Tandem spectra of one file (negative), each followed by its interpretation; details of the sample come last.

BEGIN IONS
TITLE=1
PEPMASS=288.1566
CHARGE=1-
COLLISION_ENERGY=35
244.130 100 C10H18N3O4- (C2H4O lost)
88.040 84 C3H6NO2-
74.024 67 C2H4NO2-
143.119 42 C7H15N2O- (C5H7NO4 lost)
200.140 35 C9H18N3O2- (C3H4O3 lost)
243.062 35
288.156 30 precursor
258.145 26 C11H20N3O4- (CH2O lost)
101.072 26 C4H9N2O- (C8H13NO4 lost)
110.024 23 C5H4NO2- (C7H18N2O3 lost)
155.082 22 C7H11N2O2- (C5H11NO3 lost)
87.056 22 C3H7N2O-
157.134 18 C8H17N2O- (C4H5NO4 lost)
169.098 17 C8H13N2O2- (C4H9NO3 lost)
111.019 17 C4H3N2O2- (C8H19NO3 lost)
215.067 14 C8H11N2O5- (C4H11N lost)
135.031 13
130.087 12 C6H12NO2- (C6H10N2O3 lost)
73.040 12 C2H5N2O-
155.119 11 C8H15N2O- (C4H7NO4 lost)
141.067 9 C6H9N2O2- (C6H13NO3 lost)
160.985 9
187.108 9 C8H15N2O3- (C4H7NO2 lost)
82.029 8 C4H4NO-
129.103 8 C6H13N2O- (C6H9NO4 lost)
185.057 8 C7H9N2O4- (C5H13NO lost)
255.906 8
200.055 7 C8H10NO5- (C4H12N2 lost)
245.936 7
227.201 7
214.157 7
82.065 7 C5H8N-
213.792 7
END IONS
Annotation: C12H22N3O5-; most likely C12H23N3O5 as [M-H]-. No structure assigned. RT = 2.9 min

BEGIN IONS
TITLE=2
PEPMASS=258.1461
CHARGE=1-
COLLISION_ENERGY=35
130.087 100 C6H12NO2- (C5H8N2O2 lost)
258.145 100 precursor
88.040 82 C3H6NO2- (C8H14N2O2 lost)
196.145 22 C10H18N3O- (CH2O3 lost)
143.119 20 C7H15N2O- (C4H5NO3 lost)
197.129 17 C10H17N2O2- (CH3NO2 lost)
129.103 15 C6H13N2O- (C5H7NO3 lost)
169.098 14 C8H13N2O2- (C3H7NO2 lost)
74.024 13 C2H4NO2- (C9H16N2O2 lost)
127.051 11 C5H7N2O2- (C6H13NO2 lost)
70.029 11 C3H4NO- (C8H16N2O3 lost)
214.155 11 C10H20N3O2- (CO2 lost)
143.028 10
58.029 9 C2H4NO-
101.072 7 C4H9N2O- (C7H11NO3 lost)
157.134 6 C8H17N2O- (C3H3NO3 lost)
155.119 6 C8H15N2O- (C3H5NO3 lost)
240.134 6 C11H18N3O3- (H2O lost)
241.118 6 C11H17N2O4- (NH3 lost)
87.056 5 C3H7N2O- (C8H13NO3 lost)
139.087 5 C7H11N2O- (C4H9NO3 lost)
73.040 5 C2H5N2O- (C9H15NO3 lost)
111.056 4 C5H7N2O- (C6H13NO3 lost)
87.008 4
END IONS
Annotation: Composition C11H20N3O4-; not identified further. RT = 2.9 min

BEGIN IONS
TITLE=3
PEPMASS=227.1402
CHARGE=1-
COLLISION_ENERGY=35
227.140 100 precursor
114.056 79 C5H8NO2- (C6H11NO lost)
82.066 34 C5H8N- (C6H11NO3 lost)
183.150 26 C10H19N2O- (CO2 lost)
59.013 25 C2H3O2- (C9H16N2O lost)
130.087 12 C6H12NO2- (C5H7NO lost)
152.995 10
84.081 7 C5H10N- (C6H9NO3 lost)
66.034 6 C4H4N- (C7H15NO3 lost)
155.118 6 C8H15N2O- (C3H4O2 lost)
149.019 6
103.871 5
106.946 5
82.035 5
END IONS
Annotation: Composition C11H19N2O3-; not identified further. RT = 2.9 min

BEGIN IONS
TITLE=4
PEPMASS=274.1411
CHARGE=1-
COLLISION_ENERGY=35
89.024 100 C3H5O3- (C8H15N3O2 lost)
88.040 18 C3H6NO2- (C8H14N2O3 lost)
74.024 15 C2H4NO2-
274.141 14 precursor
200.140 13 C9H18N3O2- (C2H2O3 lost)
244.129 12 C10H18N3O4- (CH2O lost)
87.008 12 C3H3O3- (C8H17N3O2 lost)
143.119 11 C7H15N2O- (C4H5NO4 lost)
71.013 10 C3H3O2-
58.029 7 C2H4NO-
200.055 5 C8H10NO5- (C3H10N2 lost)
59.013 5 C2H3O2-
100.040 5 C4H6NO2- (C7H14N2O3 lost)
73.040 5 C2H5N2O-
82.902 5
233.276 5
202.071 5 C8H12NO5- (C3H8N2 lost)
251.019 5
53.912 5
260.293 4
232.083 4
END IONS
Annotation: C11H20N3O5-; most likely C11H21N3O5 as [M-H]-. No structure assigned. RT = 2.9 min

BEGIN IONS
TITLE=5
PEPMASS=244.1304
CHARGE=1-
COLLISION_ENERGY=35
59.014 100 C2H3O2- (C8H15N3O2 lost)
130.087 32 C6H12NO2- (C4H6N2O2 lost)
74.024 22 C2H4NO2- (C8H14N2O2 lost)
129.103 14 C6H13N2O- (C4H5NO3 lost)
79.957 13
226.120 12 C10H16N3O3- (H2O lost)
80.965 10
78.959 10
96.008 9 C4H2NO2- (C6H16N2O2 lost)
162.042 8
70.029 8 C3H4NO- (C7H14N2O3 lost)
61.988 7
108.901 6
113.035 6 C4H5N2O2- (C6H13NO2 lost)
192.772 6
169.097 6 C8H13N2O2- (C2H5NO2 lost)
220.091 6
52.960 5
END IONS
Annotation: Composition C10H18N3O4-; not identified further. RT = 2.9 min

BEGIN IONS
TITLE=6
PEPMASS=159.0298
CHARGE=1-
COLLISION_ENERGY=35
59.014 100 C2H3O2- (C4H4O3 lost)
115.039 4
116.928 3
END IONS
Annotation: Composition C6H7O5-; not identified further. RT = 2.9 min

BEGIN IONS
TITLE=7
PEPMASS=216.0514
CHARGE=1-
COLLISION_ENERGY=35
86.024 100 C3H4NO2- (C5H6O4 lost)
172.061 33 C7H10NO4- (CO2 lost)
84.045 17 C4H6NO- (C4H4O5 lost)
128.071 15 C6H10NO2- (C2O4 lost)
186.059 10
185.056 10
87.008 8 C3H3O3- (C5H7NO3 lost)
173.093 7
153.066 7
128.035 6 C5H6NO3- (C3H4O3 lost)
131.082 6
110.060 6 C6H8NO- (C2H2O5 lost)
82.029 6 C4H4NO- (C4H6O5 lost)
81.060 5
125.965 5
93.996 5
END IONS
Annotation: C8H10NO6-; most likely C8H11NO6 as [M-H]-. No structure assigned. RT = 2.9 min.
Chance of each structure for C8H11NO6 [M-H]-: 2-(2-oxopropanoylamino)pentanedioic acid, CC(=O)C(=O)NC(CCC(=O)O)C(=O)O (34%); O=C(O)CCCNC(=O)C(=O)CC(=O)O (in silico) (13%); not listed (53%)

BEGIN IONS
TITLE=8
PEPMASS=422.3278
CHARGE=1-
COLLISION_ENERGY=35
59.014 100 C2H3O2-
END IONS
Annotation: Best ion formula, uncertain: C25H44NO4-. RT = 3.0 min

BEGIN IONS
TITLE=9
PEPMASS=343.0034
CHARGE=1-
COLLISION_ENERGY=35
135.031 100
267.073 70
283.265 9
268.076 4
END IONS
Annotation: No confident match or formula. RT = 3.5 min

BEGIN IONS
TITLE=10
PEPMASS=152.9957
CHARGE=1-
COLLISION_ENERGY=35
78.959 100 O3P- (C3H6O2 lost)
152.995 34 precursor
104.974 5 C2H2O3P- (CH4O2 lost)
90.944 5
END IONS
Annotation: Composition C3H6O5P-; not identified further. RT = 3.5 min

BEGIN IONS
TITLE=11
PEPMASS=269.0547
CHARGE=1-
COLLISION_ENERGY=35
143.046 100 C5H7N2O3- (C3H7ClO3 lost)
135.031 26
115.051 19 C4H7N2O2- (C4H7ClO4 lost)
110.898 14
125.035 12 C5H5N2O2- (C3H9ClO4 lost)
136.034 10
142.997 8
250.211 8
216.264 8
63.032 7
56.937 7
END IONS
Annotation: Composition C8H14ClN2O6-; not identified further. Another ion of the same compound would help confirm this. RT = 3.9 min

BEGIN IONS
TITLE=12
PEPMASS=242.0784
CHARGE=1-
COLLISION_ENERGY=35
61.988 100
59.014 94 C2H3O2- (C7H9N3O3 lost)
92.927 11
109.040 9 C5H5N2O- (C4H7NO4 lost)
153.030 9 C6H5N2O3- (C3H7NO2 lost)
140.814 6
166.122 5
132.040 5
END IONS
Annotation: Composition C9H12N3O5-; not identified further. RT = 4.4 min

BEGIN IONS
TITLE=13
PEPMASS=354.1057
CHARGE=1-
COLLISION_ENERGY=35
204.052 100 C8H6N5O2- (C5H10O5 lost)
150.042 36 C5H4N5O-
282.084 27 C10H12N5O5- (C3H4O2 lost)
336.095 18 C13H14N5O6- (H2O lost)
176.057 9 C7H6N5O- (C6H10O6 lost)
133.015 6
189.029 3
END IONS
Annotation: Composition C13H16N5O7-; not identified further. RT = 4.5 min

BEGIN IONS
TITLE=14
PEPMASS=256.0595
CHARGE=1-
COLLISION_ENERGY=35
101.024 100 C4H5O3- (C4H10ClNO3 lost)
119.035 88 C4H7O4- (C4H8ClNO2 lost)
100.040 82 C4H6NO2- (C4H9ClO4 lost)
59.014 81 C2H3O2- (C6H12ClNO4 lost)
108.902 43
256.058 41 precursor
89.024 37 C3H5O3- (C5H10ClNO3 lost)
219.845 30
71.013 19 C3H3O2- (C5H12ClNO4 lost)
142.050 14
145.841 8
END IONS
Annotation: [M+Cl]-, C8H15NO6, CC(O)=NC1C(O)OC(CO)C(O)C1O, N-acetylglucosamine [level 2] Could also be N-Acetyl-D-Mannosamine (CC(=O)NC(C=O)C(O)C(O)C(O)CO). RT = 4.5 min

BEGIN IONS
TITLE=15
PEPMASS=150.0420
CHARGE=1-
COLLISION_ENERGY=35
133.015 100
116.920 34
138.970 30
78.926 30
108.020 29 C4H2N3O- (CH2N2 lost)
END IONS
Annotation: Composition C5H4N5O-; not identified further. Possibly formed in the source. RT = 4.7 min

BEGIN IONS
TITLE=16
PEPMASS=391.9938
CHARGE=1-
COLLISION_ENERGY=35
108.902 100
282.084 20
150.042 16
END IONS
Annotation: Unassigned. RT = 4.8 min

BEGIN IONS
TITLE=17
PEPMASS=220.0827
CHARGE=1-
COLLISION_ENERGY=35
97.066 100 C6H9O- (C2H5NO5 lost)
59.013 74 C2H3O2- (C6H11NO4 lost)
79.869 25
138.137 23
79.882 22
218.047 22
162.824 22
END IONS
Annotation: Composition C8H14NO6-; not identified further. RT = 4.8 min.
Chance of each structure for C8H15NO6 [M-H]-: N-Acetyl-D-Mannosamine, CC(=O)NC(C=O)C(O)C(O)C(O)CO (14%); not listed (86%)

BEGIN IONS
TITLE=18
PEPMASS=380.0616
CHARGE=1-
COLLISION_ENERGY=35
150.042 100 C5H4N5O-
282.084 71 C10H12N5O5- (H3PO4 lost)
133.015 15
108.020 4
283.087 3
END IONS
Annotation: Formula C10H16N5O9P ([M-H]-), rings plus double bonds: 6. No structure assigned. RT = 5.0 min

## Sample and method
Source: Vibrio cholerae
Mass spectrometer: Thermo Fusion Orbitrap
Material: bacterial cells
Strain: N16961 background
Method: hilic neg
Sample: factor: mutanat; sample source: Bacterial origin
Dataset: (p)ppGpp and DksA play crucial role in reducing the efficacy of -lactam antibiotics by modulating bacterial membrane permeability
